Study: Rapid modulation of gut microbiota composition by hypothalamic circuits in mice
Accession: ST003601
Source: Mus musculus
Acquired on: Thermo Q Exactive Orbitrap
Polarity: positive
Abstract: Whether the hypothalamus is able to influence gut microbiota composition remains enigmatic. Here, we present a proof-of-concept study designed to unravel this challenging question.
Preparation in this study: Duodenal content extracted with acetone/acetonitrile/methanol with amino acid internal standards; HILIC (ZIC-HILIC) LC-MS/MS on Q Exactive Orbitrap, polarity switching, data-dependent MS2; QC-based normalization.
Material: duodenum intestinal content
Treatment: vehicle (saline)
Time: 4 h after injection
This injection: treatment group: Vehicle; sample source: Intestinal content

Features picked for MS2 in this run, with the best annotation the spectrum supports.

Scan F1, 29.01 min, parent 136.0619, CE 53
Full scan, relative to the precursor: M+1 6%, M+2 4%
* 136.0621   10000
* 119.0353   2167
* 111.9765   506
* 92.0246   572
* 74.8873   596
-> The ion is C5H6N5+. Estimated probability 1.00.

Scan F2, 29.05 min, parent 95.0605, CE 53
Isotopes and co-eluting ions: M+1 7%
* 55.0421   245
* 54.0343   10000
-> The ion is C5H7N2+. Estimated probability 1.00.

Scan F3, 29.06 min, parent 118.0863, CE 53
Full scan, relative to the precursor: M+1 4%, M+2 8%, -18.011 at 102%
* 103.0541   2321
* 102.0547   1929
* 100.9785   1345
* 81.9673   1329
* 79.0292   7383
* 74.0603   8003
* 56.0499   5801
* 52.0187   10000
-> The ion is C5H12NO2+. Estimated probability 0.99.

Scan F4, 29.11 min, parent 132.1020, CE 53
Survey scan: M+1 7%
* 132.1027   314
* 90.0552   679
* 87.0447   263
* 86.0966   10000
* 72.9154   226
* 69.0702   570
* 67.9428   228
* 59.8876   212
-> Ion C6H14NO2+, likely [M+H]+ of C6H13NO2; structure open. Estimated probability 0.98.
Chance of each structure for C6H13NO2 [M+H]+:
  0.10 2-(propylamino)propanoic acid, CCCNC(C)C(=O)O
  0.09 Leucine, CC(C)CC(N)C(=O)O
  0.81 other

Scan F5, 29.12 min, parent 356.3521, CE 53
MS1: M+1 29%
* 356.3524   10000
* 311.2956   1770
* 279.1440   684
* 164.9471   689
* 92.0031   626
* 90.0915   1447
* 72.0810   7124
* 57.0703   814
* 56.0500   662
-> Main product ions: 311.2956 C20H39O2+, 72.0810 C4H10N+. Ion C22H46NO2+, likely [M+H]+ of C22H45NO2; structure open. Class: Fatty Acyls. Estimated probability 0.97.
Chance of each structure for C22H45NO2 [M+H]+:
  0.28 2-(dimethylamino)ethyl octadecanoate, CCCCCCCCCCCCCCCCCC(=O)OCCN(C)C
  0.04 1-(dimethylamino)ethyl octadecanoate, CCCCCCCCCCCCCCCCCC(=O)OC(C)N(C)C
  0.68 other
